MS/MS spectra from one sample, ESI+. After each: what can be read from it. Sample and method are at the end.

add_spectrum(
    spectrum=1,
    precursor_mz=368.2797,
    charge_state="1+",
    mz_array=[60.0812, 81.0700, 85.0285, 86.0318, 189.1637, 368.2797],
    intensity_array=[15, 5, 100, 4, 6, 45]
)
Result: CAR 14:2, C21H37NO4, [M+H]+; acylcarnitine by its class-specific fragments. The chain is known only by its carbons and double bonds. tR 209 s.
Peak formulas, by exact mass: 60.0812 C3H10N+ | 81.0700 C6H9+ | 85.0285 C4H5O2+ | 189.1637 C14H21+ loss of C7H17NO4 | 368.2797 C21H38NO4+ precursor

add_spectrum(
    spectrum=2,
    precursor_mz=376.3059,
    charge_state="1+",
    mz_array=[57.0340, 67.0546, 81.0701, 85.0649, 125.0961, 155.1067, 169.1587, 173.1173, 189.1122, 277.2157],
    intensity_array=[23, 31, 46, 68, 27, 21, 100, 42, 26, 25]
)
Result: Likely formula C20H38O5 ([M+NH4]+, ion C20H42NO5+). Class: Fatty Acyls. (p = 0.96). tR 210 s.
Peak formulas, by exact mass: 57.0340 C3H5O+ | 67.0546 C5H7+ | 81.0701 C6H9+ | 85.0649 C5H9O+ | 125.0961 C8H13O+ | 155.1067 C9H15O2+ | 169.1587 C11H21O+ | 173.1173 C9H17O3+ | 189.1122 C9H17O4+ loss of C11H25NO | 277.2157 C18H29O2+ loss of C2H13NO3

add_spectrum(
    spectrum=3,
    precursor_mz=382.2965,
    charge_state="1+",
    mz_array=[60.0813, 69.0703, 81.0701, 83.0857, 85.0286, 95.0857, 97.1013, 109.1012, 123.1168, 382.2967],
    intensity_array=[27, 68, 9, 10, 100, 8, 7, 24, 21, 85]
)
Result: Ion formula C22H40NO4+; adduct and structure open. (p = 1.00). tR 212 s.
Peak formulas, by exact mass: 60.0813 C3H10N+ | 69.0703 C5H9+ | 81.0701 C6H9+ | 83.0857 C6H11+ | 85.0286 C4H5O2+ | 95.0857 C7H11+ | 97.1013 C7H13+ | 109.1012 C8H13+ | 123.1168 C9H15+ | 382.2967 C22H40NO4+ precursor

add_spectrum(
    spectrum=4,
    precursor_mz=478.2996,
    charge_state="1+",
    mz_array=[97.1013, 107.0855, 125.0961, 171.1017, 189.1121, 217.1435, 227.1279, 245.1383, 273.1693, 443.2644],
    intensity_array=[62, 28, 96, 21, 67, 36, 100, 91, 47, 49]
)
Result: Likely formula C23H40O9 ([M+NH4]+, ion C23H44NO9+). Class: Glycerolipids. (p = 0.97). tR 219 s.
Ranked candidates for C23H40O9 [M+NH4]+: CCOC(=O)CCCCCCCC(=O)OCC(O)COC(=O)CCCCCCCC(=O)O (in silico) (8%) | CCOC(=O)CCCCCCCC(=O)OCC(CO)OC(=O)CCCCCCCC(=O)O (in silico) (6%) | CCOC(=O)CCCCCCCC(=O)OC(CO)COC(=O)CCCCCCCC(=O)O (in silico) (3%) | other (83%)
Peak formulas, by exact mass: 97.1013 C7H13+ | 107.0855 C8H11+ | 125.0961 C8H13O+ | 171.1017 C9H15O3+ | 189.1121 C9H17O4+ | 217.1435 C11H21O4+ | 227.1279 C12H19O4+ | 245.1383 C12H21O5+ | 273.1693 C14H25O5+ | 443.2644 C23H39O8+ loss of H2O + NH3

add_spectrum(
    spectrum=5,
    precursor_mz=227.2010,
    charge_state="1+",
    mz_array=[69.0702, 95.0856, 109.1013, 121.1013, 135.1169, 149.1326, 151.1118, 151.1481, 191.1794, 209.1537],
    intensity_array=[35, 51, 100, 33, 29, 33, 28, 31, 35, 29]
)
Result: Likely formula C14H26O2 ([M+H]+, ion C14H27O2+). (p = 0.92). tR 225 s.
Peak formulas, by exact mass: 69.0702 C5H9+ loss of C9H18O2 | 95.0856 C7H11+ loss of C7H16O2 | 109.1013 C8H13+ loss of C6H14O2 | 121.1013 C9H13+ loss of C5H14O2 | 149.1326 C11H17+ loss of C3H10O2 | 151.1481 C11H19+ loss of C3H8O2 | 191.1794 C14H23+ loss of 2 H2O

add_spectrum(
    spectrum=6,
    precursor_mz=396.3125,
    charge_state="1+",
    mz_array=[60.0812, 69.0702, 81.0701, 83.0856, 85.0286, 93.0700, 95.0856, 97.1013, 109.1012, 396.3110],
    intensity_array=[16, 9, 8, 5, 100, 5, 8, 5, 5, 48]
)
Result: Ion formula C23H42NO4+; adduct and structure open. Class: Fatty Acyls. (p = 1.00). tR 229 s.
Peak formulas, by exact mass: 60.0812 C3H10N+ | 69.0702 C5H9+ | 81.0701 C6H9+ | 83.0856 C6H11+ | 85.0286 C4H5O2+ | 93.0700 C7H9+ | 95.0856 C7H11+ | 97.1013 C7H13+ | 109.1012 C8H13+ | 396.3110 C23H42NO4+ precursor

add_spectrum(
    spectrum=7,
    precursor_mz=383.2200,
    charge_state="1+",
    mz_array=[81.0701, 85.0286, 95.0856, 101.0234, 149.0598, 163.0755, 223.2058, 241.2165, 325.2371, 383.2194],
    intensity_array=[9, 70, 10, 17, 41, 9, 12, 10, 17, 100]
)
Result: Likely formula C22H32O4 ([M+Na]+, ion C22H32NaO4+). (p = 0.91). tR 237 s.
Peak formulas, by exact mass: 81.0701 C6H9+ | 85.0286 C4H5O2+ | 95.0856 C7H11+ | 101.0234 C4H5O3+ | 149.0598 C9H9O2+ | 163.0755 C10H11O2+ | 223.2058 C15H27O+ loss of C7H5NaO3 | 241.2165 C15H29O2+ loss of C7H3NaO2 | 383.2194 C22H32NaO4+ precursor

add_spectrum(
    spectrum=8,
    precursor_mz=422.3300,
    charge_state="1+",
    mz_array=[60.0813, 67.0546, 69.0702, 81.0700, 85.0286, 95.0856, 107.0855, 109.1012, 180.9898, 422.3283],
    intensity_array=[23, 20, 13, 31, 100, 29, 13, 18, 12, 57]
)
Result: Ion formula C25H44NO4+; adduct and structure open. Class: Fatty Acyls. (p = 1.00). tR 238 s.
Peak formulas, by exact mass: 60.0813 C3H10N+ | 67.0546 C5H7+ | 69.0702 C5H9+ | 81.0700 C6H9+ | 85.0286 C4H5O2+ | 95.0856 C7H11+ | 107.0855 C8H11+ | 109.1012 C8H13+ | 422.3283 C25H44NO4+ precursor

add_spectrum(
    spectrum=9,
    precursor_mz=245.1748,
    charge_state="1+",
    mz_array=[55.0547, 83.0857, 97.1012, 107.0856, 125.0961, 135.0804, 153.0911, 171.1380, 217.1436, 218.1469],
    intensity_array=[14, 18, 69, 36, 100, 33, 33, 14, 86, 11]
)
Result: Putatively Diethyl azelate (C13H24O4, [M+H]+): CCOC(=O)CCCCCCCC(=O)OCC. (Lipids and lipid-like molecules / Fatty Acyls). tR 242 s.
Peak formulas, by exact mass: 83.0857 C6H11+ loss of C7H14O4 | 97.1012 C7H13+ loss of C6H12O4 | 107.0856 C8H11+ loss of C5H14O4 | 125.0961 C8H13O+ loss of C5H12O3 | 171.1380 C10H19O2+ loss of C3H6O2 | 217.1436 C11H21O4+ loss of C2H4

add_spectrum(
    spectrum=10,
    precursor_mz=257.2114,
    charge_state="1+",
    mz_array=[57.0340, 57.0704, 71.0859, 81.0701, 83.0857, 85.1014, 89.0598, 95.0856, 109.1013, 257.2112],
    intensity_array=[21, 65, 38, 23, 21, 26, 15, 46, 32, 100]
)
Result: Ion formula C15H29O3+; adduct and structure open. Class: Glycerolipids. May be an in-source fragment. (p = 1.00). tR 243 s.
Peak formulas, by exact mass: 57.0340 C3H5O+ | 57.0704 C4H9+ | 71.0859 C5H11+ loss of C10H18O3 | 81.0701 C6H9+ loss of C9H20O3 | 83.0857 C6H11+ loss of C9H18O3 | 85.1014 C6H13+ loss of C9H16O3 | 95.0856 C7H11+ loss of C8H18O3 | 109.1013 C8H13+ loss of C7H16O3 | 257.2112 C15H29O3+ precursor

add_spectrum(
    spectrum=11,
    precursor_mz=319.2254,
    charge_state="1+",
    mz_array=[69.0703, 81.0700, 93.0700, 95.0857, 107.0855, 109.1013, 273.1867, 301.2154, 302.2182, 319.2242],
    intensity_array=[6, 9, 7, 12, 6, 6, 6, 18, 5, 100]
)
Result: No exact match. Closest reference: FA 18:3 ([M+H-H2O]+ 261.2213), shifted by +58.0055 (+C2H2O2). Ion formula C20H31O3+. Treat the relationship as a lead only. tR 248 s.
Peak formulas, by exact mass: 69.0703 C5H9+ | 81.0700 C6H9+ | 93.0700 C7H9+ | 95.0857 C7H11+ | 107.0855 C8H11+ | 109.1013 C8H13+ | 273.1867 C18H25O2+ loss of C2H6O | 301.2154 C20H29O2+ loss of H2O | 319.2242 C20H31O3+ precursor

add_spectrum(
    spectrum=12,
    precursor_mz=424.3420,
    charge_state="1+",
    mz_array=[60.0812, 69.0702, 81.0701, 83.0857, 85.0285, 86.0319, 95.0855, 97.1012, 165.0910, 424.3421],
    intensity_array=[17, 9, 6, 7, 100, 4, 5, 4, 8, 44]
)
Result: Ion formula C25H46NO4+; adduct and structure open. Class: Fatty Acyls. (p = 1.00). tR 250 s.
Peak formulas, by exact mass: 60.0812 C3H10N+ | 69.0702 C5H9+ | 81.0701 C6H9+ | 83.0857 C6H11+ | 85.0285 C4H5O2+ | 95.0855 C7H11+ | 97.1012 C7H13+ | 165.0910 C10H13O2+ | 424.3421 C25H46NO4+ precursor

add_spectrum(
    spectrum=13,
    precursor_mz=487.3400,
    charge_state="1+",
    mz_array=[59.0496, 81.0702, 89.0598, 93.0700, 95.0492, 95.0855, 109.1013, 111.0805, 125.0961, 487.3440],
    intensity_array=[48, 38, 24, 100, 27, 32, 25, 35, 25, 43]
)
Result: Ion formula C30H47O5+; adduct and structure open. (p = 0.96). tR 250 s.
Peak formulas, by exact mass: 59.0496 C3H7O+ | 81.0702 C6H9+ | 93.0700 C7H9+ | 95.0492 C6H7O+ | 95.0855 C7H11+ | 109.1013 C8H13+ | 111.0805 C7H11O+ | 125.0961 C8H13O+ | 487.3440 C30H47O5+ precursor

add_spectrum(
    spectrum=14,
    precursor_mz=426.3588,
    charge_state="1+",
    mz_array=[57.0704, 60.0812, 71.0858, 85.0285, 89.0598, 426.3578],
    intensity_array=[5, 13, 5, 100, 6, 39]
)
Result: Ion formula C25H48NO4+; adduct and structure open. Class: Fatty Acyls. (p = 1.00). tR 265 s.
Peak formulas, by exact mass: 57.0704 C4H9+ | 60.0812 C3H10N+ | 71.0858 C5H11+ | 85.0285 C4H5O2+ | 426.3578 C25H48NO4+ precursor

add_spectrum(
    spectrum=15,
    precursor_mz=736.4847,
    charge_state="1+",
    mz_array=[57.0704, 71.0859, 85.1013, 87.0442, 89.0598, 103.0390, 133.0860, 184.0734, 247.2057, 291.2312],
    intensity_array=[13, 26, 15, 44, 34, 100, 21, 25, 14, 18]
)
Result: Likely formula C37H66O13 ([M+NH4]+, ion C37H70NO13+). Class: Phenol ethers. (p = 0.98). tR 267 s.
Ranked candidates for C37H66O13 [M+NH4]+: CCCCCCCCCc1ccc(OCCOCCOCCOCCOCCOCCOCCOCCOCCOCCOCC(=O)O)cc1 (45%) | CCC(C)CCC(CC)c1ccc(OCCOCCOCCOCCOCCOCCOCCOCCOCCOCCOCC(=O)O)cc1 (7%) | other (48%)
Peak formulas, by exact mass: 57.0704 C4H9+ | 71.0859 C5H11+ | 85.1013 C6H13+ | 87.0442 C4H7O2+ | 89.0598 C4H9O2+ | 103.0390 C4H7O3+ | 133.0860 C6H13O3+ | 184.0734 C9H12O4+• | 247.2057 C17H27O+ | 291.2312 C19H31O2+

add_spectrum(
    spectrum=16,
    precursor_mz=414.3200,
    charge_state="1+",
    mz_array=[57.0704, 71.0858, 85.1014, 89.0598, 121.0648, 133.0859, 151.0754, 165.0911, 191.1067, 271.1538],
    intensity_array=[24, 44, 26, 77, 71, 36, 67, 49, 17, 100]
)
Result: Ion formula C23H44NO5+; adduct and structure open. (p = 1.00). tR 273 s.
Peak formulas, by exact mass: 57.0704 C4H9+ | 71.0858 C5H11+ | 85.1014 C6H13+ | 121.0648 C8H9O+ | 151.0754 C9H11O2+ | 165.0911 C10H13O2+ | 191.1067 C12H15O2+ | 271.1538 C14H23O5+ loss of C9H21N

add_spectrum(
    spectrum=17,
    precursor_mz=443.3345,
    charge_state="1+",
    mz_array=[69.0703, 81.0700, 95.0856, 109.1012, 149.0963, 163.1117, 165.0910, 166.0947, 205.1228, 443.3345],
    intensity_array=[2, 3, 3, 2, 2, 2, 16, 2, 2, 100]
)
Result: Likely formula C23H48O6 ([M+Na]+, ion C23H48NaO6+). Class: Organooxygen compounds. Another ion of the same compound would help confirm this. (p = 0.92). tR 276 s.
Peak formulas, by exact mass: 69.0703 C5H9+ | 81.0700 C6H9+ | 95.0856 C7H11+ | 109.1012 C8H13+ | 149.0963 C10H13O+ | 163.1117 C11H15O+ | 165.0910 C10H13O2+ | 443.3345 C23H48NaO6+ precursor

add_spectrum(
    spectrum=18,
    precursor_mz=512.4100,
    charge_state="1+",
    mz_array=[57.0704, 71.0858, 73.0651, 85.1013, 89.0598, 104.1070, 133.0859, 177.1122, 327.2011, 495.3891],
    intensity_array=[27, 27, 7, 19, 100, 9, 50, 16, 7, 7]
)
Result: The ion is best explained as C33H54NO3+. tR 279 s.
Peak formulas, by exact mass: 57.0704 C4H9+ | 71.0858 C5H11+ | 73.0651 C4H9O+ | 85.1013 C6H13+ | 104.1070 C5H14NO+

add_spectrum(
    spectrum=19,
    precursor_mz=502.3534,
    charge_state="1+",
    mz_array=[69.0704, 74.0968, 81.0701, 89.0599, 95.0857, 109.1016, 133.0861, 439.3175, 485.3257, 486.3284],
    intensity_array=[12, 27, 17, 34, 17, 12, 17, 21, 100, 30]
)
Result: Ion formula C30H48NO5+; adduct and structure open. (p = 0.98). tR 294 s.
Peak formulas, by exact mass: 69.0704 C5H9+ | 81.0701 C6H9+ | 95.0857 C7H11+ | 109.1016 C8H13+ | 485.3257 C30H45O5+ loss of NH3

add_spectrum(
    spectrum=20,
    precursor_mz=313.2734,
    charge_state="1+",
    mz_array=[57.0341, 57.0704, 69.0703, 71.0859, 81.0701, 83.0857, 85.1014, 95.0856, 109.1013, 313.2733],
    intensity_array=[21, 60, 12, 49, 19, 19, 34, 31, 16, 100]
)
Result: Ion formula C19H37O3+; adduct and structure open. Class: Glycerolipids. (p = 1.00). tR 297 s.
Peak formulas, by exact mass: 57.0341 C3H5O+ | 57.0704 C4H9+ | 69.0703 C5H9+ | 71.0859 C5H11+ | 81.0701 C6H9+ | 83.0857 C6H11+ | 85.1014 C6H13+ | 95.0856 C7H11+ | 109.1013 C8H13+ | 313.2733 C19H37O3+ precursor

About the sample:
Organism or sample type: Homo sapiens
Instrument: Q Exactive
Time: day 8
Method: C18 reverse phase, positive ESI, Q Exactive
Material: feces
Extract: ethanol-water (9:1)
